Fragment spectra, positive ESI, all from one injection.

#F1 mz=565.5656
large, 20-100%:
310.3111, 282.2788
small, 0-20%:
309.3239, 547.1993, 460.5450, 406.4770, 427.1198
Likely formula C36H72N2O2 ([M+H]+, ion C36H73N2O2+). It comes off at 37 s. Collision energy 50.
Peaks: 282.2788 C18H36NO+ | 310.3111 C20H40NO+
Possible structures for C36H72N2O2 [M+H]+ (probability): N-[2-(hexadecanoylamino)ethyl]octadecanamide, CCCCCCCCCCCCCCCCCC(=O)NCCNC(=O)CCCCCCCCCCCCCCC (0.30) | CCCCCCCCCCCCCCCC(=O)NCCN(CC)C(=O)CCCCCCCCCCCCCCC (in silico) (0.05) | other (0.65)

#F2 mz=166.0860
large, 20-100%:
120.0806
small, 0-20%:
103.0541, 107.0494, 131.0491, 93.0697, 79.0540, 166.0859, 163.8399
[M+H]+ of Phenylalanine (C9H11NO2); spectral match. OC(=O)C(N)Cc1ccccc1. Class: Organic acids and derivatives > Carboxylic acids and derivatives. It comes off at 16 s. Collision energy 50.
Peaks: 79.0540 C6H7+ loss of C3H5NO2 | 93.0697 C7H9+ loss of C2H3NO2 | 103.0541 C8H7+ loss of CH5NO2 | 107.0494 C7H7O+ loss of C2H5NO | 120.0806 C8H10N+ loss of CH2O2 | 131.0491 C9H7O+ loss of H2O + NH3 | 166.0859 C9H12NO2+ (precursor)

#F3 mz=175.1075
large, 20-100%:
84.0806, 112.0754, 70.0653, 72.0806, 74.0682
Composition C7H15N2O3+; not identified further. Class: Carboxylic acids and derivatives. It comes off at 27 s. Collision energy 50.
Peaks: 70.0653 C4H8N+ | 72.0806 C4H10N+ | 84.0806 C5H10N+ loss of C2H5NO3 | 112.0754 C6H10NO+ loss of CH5NO2
Possible structures for C7H14N2O3 [M+H]+ (probability): N-epsilon-Formyl-L-lysine, NC(CCCCNC=O)C(=O)O (0.14) | other (0.86)

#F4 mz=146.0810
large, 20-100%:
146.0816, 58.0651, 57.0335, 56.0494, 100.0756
Likely formula C6H11NO3 ([M+H]+, ion C6H12NO3+). It comes off at 22 s. Collision energy 50.
Peaks: 56.0494 C3H6N+ loss of C3H6O3 | 57.0335 C3H5O+ loss of C3H7NO2 | 58.0651 C3H8N+ loss of C3H4O3 | 100.0756 C5H10NO+ loss of CH2O2 | 146.0816 C6H12NO3+ (precursor)
Possible structures for C6H11NO3 [M+H]+ (probability): 2-amino-3-methyl-4-oxopentanoic acid, CC(=O)C(C)C(N)C(=O)O (0.07) | NC1COC2C(O)COC12 (0.04) | other (0.89)

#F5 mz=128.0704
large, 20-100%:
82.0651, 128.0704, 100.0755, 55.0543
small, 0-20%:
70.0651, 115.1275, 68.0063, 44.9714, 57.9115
Composition C6H10NO2+; not identified further. It comes off at 19 s. Collision energy 50.
Peaks: 55.0543 C4H7+ loss of C2H3NO2 | 70.0651 C4H8N+ loss of C2H2O2 | 82.0651 C5H8N+ loss of CH2O2 | 100.0755 C5H10NO+ loss of CO | 128.0704 C6H10NO2+ (precursor)

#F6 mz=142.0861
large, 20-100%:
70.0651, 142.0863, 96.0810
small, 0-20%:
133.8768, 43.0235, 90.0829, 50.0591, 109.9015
Composition C7H12NO2+; not identified further. It comes off at 41 s. Collision energy 50.
Peaks: 70.0651 C4H8N+ loss of C3H4O2 | 96.0810 C6H10N+ loss of CH2O2 | 142.0863 C7H12NO2+ (precursor)

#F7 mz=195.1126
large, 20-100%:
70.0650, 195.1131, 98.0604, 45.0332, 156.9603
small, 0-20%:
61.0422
Likely formula C10H14N2O2 ([M+H]+, ion C10H15N2O2+). It comes off at 25 s. Collision energy 50.
Peaks: 45.0332 C2H5O+ | 70.0650 C4H8N+ | 98.0604 C5H8NO+ loss of C5H7NO | 195.1131 C10H15N2O2+ (precursor)
Possible structures for C10H14N2O2 [M+H]+ (probability): O=C1C2CCCN2C(=O)C2CCCN12 (0.44) | other (0.56)

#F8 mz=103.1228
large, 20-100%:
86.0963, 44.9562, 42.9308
Likely formula C5H14N2 ([M+H]+, ion C5H15N2+). Class: Organonitrogen compounds. It comes off at 26 s. Collision energy 50.
Peaks: 86.0963 C5H12N+ loss of NH3
Possible structures for C5H14N2 [M+H]+ (probability): Cadaverine, NCCCCCN (0.30) | Dimethylaminopropylamine, CN(C)CCCN (0.06) | N-Isopropylethylenediamine, CC(C)NCCN (0.05) | other (0.59)

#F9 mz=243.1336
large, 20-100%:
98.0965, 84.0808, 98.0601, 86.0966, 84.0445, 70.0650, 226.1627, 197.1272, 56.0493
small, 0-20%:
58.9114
Composition C11H19N2O4+; not identified further. It comes off at 38 s. Collision energy 50.
Peaks: 56.0493 C3H6N+ | 70.0650 C4H8N+ | 84.0445 C4H6NO+ | 84.0808 C5H10N+ | 86.0966 C5H12N+ | 98.0601 C5H8NO+ | 98.0965 C6H12N+

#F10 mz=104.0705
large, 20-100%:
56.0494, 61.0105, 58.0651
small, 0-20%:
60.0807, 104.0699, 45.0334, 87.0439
Likely formula C4H9NO2 ([M+H]+, ion C4H10NO2+). It comes off at 31 s. Collision energy 50.
Peaks: 45.0334 C2H5O+ loss of C2H5NO | 56.0494 C3H6N+ loss of CH4O2 | 58.0651 C3H8N+ loss of CH2O2 | 60.0807 C3H10N+ loss of CO2 | 87.0439 C4H7O2+ loss of NH3 | 104.0699 C4H10NO2+ (precursor)

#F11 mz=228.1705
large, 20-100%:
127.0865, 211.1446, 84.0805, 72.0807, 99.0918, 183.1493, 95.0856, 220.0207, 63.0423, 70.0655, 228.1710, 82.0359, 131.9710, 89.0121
Composition C11H22N3O2+; not identified further. It comes off at 29 s. Collision energy 50.
Peaks: 70.0655 C4H8N+ | 72.0807 C4H10N+ | 84.0805 C5H10N+ | 95.0856 C7H11+ | 99.0918 C5H11N2+ | 127.0865 C6H11N2O+ | 183.1493 C10H19N2O+ loss of CH3NO | 211.1446 C11H19N2O2+ loss of NH3 | 228.1710 C11H22N3O2+ (precursor)

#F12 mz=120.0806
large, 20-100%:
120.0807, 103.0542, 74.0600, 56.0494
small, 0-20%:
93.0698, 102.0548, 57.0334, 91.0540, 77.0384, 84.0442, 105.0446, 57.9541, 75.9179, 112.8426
Composition C8H10N+; not identified further. Possibly formed in the source. It comes off at 27 s. Collision energy 50.
Peaks: 56.0494 C3H6N+ loss of C5H4 | 77.0384 C6H5+ loss of C2H5N | 91.0540 C7H7+ loss of CH3N | 93.0698 C7H9+ loss of HCN | 103.0542 C8H7+ loss of NH3 | 120.0807 C8H10N+ (precursor)

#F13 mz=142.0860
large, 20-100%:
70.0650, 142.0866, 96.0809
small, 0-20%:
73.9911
Composition C7H12NO2+; not identified further. It comes off at 20 s. Collision energy 50.
Peaks: 70.0650 C4H8N+ loss of C3H4O2 | 96.0809 C6H10N+ loss of CH2O2 | 142.0866 C7H12NO2+ (precursor)

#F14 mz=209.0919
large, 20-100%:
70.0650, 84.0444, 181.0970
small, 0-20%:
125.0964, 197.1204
Composition C10H13N2O3+; not identified further. It comes off at 31 s. Collision energy 50.
Peaks: 70.0650 C4H8N+ | 84.0444 C4H6NO+ | 125.0964 C8H13O+ loss of C2N2O2 | 181.0970 C9H13N2O2+ loss of CO
Possible structures for C10H14N2O4 [M+H-H2O]+ (probability): PyroGlu-Pro, O=C1CCC(C(=O)N2CCCC2C(=O)O)N1 (0.15) | other (0.85)

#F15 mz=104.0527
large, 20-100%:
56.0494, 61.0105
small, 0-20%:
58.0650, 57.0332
Composition C4H10NS+; not identified further. Possibly formed in the source. It comes off at 38 s. Collision energy 50.
Peaks: 56.0494 C3H6N+ loss of CH4S | 58.0650 C3H8N+ loss of CH2S | 61.0105 C2H5S+ loss of C2H5N

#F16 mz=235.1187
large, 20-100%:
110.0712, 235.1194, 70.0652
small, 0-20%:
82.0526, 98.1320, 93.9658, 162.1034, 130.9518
Composition C11H15N4O2+; not identified further. Class: Carboxylic acids and derivatives. It comes off at 28 s. Collision energy 50.
Peaks: 70.0652 C4H8N+ | 110.0712 C5H8N3+ | 235.1194 C11H15N4O2+ (precursor)

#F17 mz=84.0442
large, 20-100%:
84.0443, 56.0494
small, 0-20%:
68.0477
Composition C4H6NO+; not identified further. It comes off at 33 s. Collision energy 50.
Peaks: 56.0494 C3H6N+ loss of CO | 84.0443 C4H6NO+ (precursor)

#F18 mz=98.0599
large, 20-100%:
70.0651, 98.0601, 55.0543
Composition C5H8NO+; not identified further. It comes off at 18 s. Collision energy 50.
Peaks: 55.0543 C4H7+ loss of HNCO | 70.0651 C4H8N+ loss of CO | 98.0601 C5H8NO+ (precursor)

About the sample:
Sample origin: Escherichia coli
Acquired on: Thermo Orbitrap Exploris 240
Run details: time: 4 h; material: culture supernatant; strain: clinical isolate; dose: 4x MIC
Title: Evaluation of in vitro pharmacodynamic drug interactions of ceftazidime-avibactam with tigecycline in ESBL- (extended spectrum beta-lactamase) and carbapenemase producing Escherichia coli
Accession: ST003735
